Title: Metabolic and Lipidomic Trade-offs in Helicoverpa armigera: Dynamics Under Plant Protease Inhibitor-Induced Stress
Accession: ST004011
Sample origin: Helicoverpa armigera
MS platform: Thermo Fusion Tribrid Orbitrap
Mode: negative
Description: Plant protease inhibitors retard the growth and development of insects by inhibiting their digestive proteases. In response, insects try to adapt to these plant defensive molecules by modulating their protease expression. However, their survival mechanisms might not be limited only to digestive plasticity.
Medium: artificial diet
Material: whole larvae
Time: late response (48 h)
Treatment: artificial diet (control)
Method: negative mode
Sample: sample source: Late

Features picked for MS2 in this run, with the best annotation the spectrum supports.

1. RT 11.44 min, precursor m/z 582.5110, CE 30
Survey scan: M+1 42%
MINOR [up to 25%] | 506.494 [C33H64NO2-]	308.296 [C20H38NO-]	207.175 [C14H23O-]	310.311 [C20H40NO-]	504.479 [C33H62NO2-]	181.159 [C12H21O-]	283.264 [C18H35O2-]	311.295 [C20H39O2-]	293.285 [C20H37O-]	297.243 [C18H33O3-]	352.322 [C22H42NO2-]	284.268	298.247	209.191	488.483
MAJOR [over 25%] | 536.504 [C34H66NO3-]	336.327 [C22H42NO-]
Identity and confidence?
Ion formula C35H68NO5-; adduct and structure open. Likely class: Sphingolipids. Confidence 0.99.

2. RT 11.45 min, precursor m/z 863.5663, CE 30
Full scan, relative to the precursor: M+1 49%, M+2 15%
MINOR [up to 25%] | 419.257	581.310 [C27H50O11P-]	152.995 [C3H6O5P-]	223.001 [C6H8O7P-]	599.320 [C27H52O12P-]	78.958 [O3P-]	297.038	280.237	95.951	315.048 [C9H16O10P-]	279.234 [C18H31O2-]	203.125	263.043	409.211	480.096	109.031
MAJOR [over 25%] | 863.565 [C45H84O13P- precursor]	283.264 [C18H35O2-]	281.248 [C18H33O2-]	241.012 [C6H10O8P-]
Annotation?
Head-group and chain ions give phosphatidylinositol: PI 18:0_18:1, C45H85O13P, [M-H]-. Chain lengths come from the fragments; sn-positions and double-bond positions are open.

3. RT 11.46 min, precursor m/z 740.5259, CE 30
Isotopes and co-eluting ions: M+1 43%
MINOR [up to 25%] | 277.217 [C18H29O2-]	283.264 [C18H35O2-]	140.012
MAJOR [over 25%] | 279.233 [C18H31O2-]	281.248 [C18H33O2-]
What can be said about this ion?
Head-group and chain ions give phosphatidylethanolamine: PE 18:1_18:2, C41H76NO8P, [M-H]-.

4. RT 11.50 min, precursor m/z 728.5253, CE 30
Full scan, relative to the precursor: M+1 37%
MINOR [up to 25%] | 281.239	265.217 [C17H29O2-]	267.233	466.294
MAJOR [over 25%] | 279.233 [C18H31O2-]	269.249 [C17H33O2-]	280.236
Annotation?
[M-H]- of PE 17:0_18:2, C40H76NO8P (rule-based lipid annotation).

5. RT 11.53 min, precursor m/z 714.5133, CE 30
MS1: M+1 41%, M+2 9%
MINOR [up to 25%] | 452.278
MAJOR [over 25%] | 279.233 [C18H31O2-]	255.233 [C16H31O2-]
Best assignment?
Likely formula C39H74NO8P ([M-H]-, ion C39H73NO8P-). Likely class: Glycerophospholipids. Confidence 0.99.

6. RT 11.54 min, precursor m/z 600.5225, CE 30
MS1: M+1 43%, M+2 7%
MINOR [up to 25%] | 244.228 [C14H30NO2-]	281.285	352.323	327.290
MAJOR [over 25%] | 554.515 [C34H68NO4-]
Best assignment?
Ion formula C35H70NO6-; adduct and structure open. Likely class: Sphingolipids. Confidence 0.99.

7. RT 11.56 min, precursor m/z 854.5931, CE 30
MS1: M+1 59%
MINOR [up to 25%] | 281.249 [C18H33O2-]	794.570 [C45H81NO8P-]	218.906	282.252	381.686	158.088	174.016 [C2H9NO6P-]	371.305	195.200	407.970
MAJOR [over 25%] | 307.264 [C20H35O2-]	277.217 [C18H29O2-]	279.233 [C18H31O2-]	309.280 [C20H37O2-]	305.248 [C20H33O2-]
Identity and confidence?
Lipid: PC 38:4 (C46H84NO8P, [M+HCOO]-).

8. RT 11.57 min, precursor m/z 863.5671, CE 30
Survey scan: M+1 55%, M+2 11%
MINOR [up to 25%] | 581.308 [C27H50O11P-]	419.257	152.996 [C3H6O5P-]	223.001 [C6H8O7P-]	279.233 [C18H31O2-]	350.268	211.987 [C8H5O5P-•]	275.945	407.758	113.844	221.282	110.874	220.152
MAJOR [over 25%] | 863.564 [C45H84O13P- precursor]	283.264 [C18H35O2-]	281.249 [C18H33O2-]	241.012 [C6H10O8P-]
Which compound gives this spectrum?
Fragments are those of a phosphatidylinositol. Mass fits PI 18:0_18:1, C45H85O13P, as [M-H]-. Double-bond positions are not determined.

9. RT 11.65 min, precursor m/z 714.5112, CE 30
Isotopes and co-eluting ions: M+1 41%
MAJOR [over 25%] | 279.233 [C18H31O2-]	255.233 [C16H31O2-]
Which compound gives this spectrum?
[M-H]- of PE 16:0_18:2, C39H74NO8P (rule-based lipid annotation).

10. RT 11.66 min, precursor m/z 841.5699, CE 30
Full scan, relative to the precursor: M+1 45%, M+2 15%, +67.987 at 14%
MINOR [up to 25%] | 713.559
MAJOR [over 25%] | 112.985 [C2H2NaO4-]
Which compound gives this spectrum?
Ion formula C43H83N2NaO10P-; adduct and structure open. Another ion of the same compound would help confirm this. Confidence 0.94.

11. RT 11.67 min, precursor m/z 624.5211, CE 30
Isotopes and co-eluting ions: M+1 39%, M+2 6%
MINOR [up to 25%] | 548.504 [C35H66NO3-]	354.338 [C22H44NO2-]	309.316 [C21H41O-]	326.306 [C20H40NO2-]	205.160 [C14H21O-]	380.353 [C24H46NO2-]	210.186 [C13H24NO-]	355.321 [C22H43O3-]	233.191 [C16H25O-]	352.322	396.349	223.170	281.285
MAJOR [over 25%] | 578.515 [C36H68NO4-]
Which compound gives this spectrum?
Ion formula C37H70NO6-; adduct and structure open. Likely class: Fatty Acyls. Confidence 0.94.

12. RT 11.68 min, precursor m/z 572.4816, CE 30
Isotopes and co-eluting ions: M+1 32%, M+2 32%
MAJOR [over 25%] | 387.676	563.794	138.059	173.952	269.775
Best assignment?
No annotation.

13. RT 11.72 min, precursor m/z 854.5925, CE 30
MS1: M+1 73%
MINOR [up to 25%] | 305.248 [C20H33O2-]	584.582	629.396	841.945	590.103	276.018 [C13H9O5P-•]	168.043 [C4H11NO4P-]
MAJOR [over 25%] | 307.264 [C20H35O2-]	279.232 [C18H31O2-]	277.217 [C18H29O2-]	309.280 [C20H37O2-]	283.264 [C18H35O2-]	303.232 [C20H31O2-]	281.248 [C18H33O2-]
Which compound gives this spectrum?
[M+HCOO]- of PC 38:4, C46H84NO8P. Confidence 0.94.

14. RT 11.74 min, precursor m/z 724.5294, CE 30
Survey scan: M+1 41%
MINOR [up to 25%] | 464.314 [C23H47NO6P-]	462.299 [C23H45NO6P-]	446.304 [C23H45NO5P-]	724.527 [C41H75NO7P- precursor]
MAJOR [over 25%] | 277.217 [C18H29O2-]	279.233 [C18H31O2-]
Annotation?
[M-H]- of PE O-36:4, C41H76NO7P. Confidence 0.93.

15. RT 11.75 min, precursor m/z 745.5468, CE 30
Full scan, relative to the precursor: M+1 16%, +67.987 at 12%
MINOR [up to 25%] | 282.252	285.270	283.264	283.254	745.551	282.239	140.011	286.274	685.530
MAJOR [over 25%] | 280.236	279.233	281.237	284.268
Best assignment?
Unassigned.

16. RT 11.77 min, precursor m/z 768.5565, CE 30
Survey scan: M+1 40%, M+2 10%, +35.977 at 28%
MINOR [up to 25%] | 277.217 [C18H29O2-]	311.295 [C20H39O2-]	281.248 [C18H33O2-]	506.323
MAJOR [over 25%] | 279.233 [C18H31O2-]	309.280 [C20H37O2-]
Identity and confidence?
Level 3: PE 18:2_20:1 | C43H80NO8P | [M-H]-. Chain lengths come from the fragments; sn-positions and double-bond positions are open.

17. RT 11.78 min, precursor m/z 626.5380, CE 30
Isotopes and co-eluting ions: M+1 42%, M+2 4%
MINOR [up to 25%] | 532.510 [C35H66NO2-]	352.322 [C22H42NO2-]	240.233 [C15H30NO-]	327.290 [C20H39O3-]	562.520 [C36H68NO3-]	281.285	368.316	270.243
MAJOR [over 25%] | 580.531 [C36H70NO4-]
Which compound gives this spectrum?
Ion formula C37H72NO6-; adduct and structure open. Confidence 0.99.

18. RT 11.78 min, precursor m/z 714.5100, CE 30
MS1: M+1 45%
MINOR [up to 25%] | 255.233 [C16H31O2-]	265.217 [C17H29O2-]	452.315	140.011
MAJOR [over 25%] | 279.233 [C18H31O2-]
What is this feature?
[M-H]- of PE 16:0_18:2, C39H74NO8P (rule-based lipid annotation).
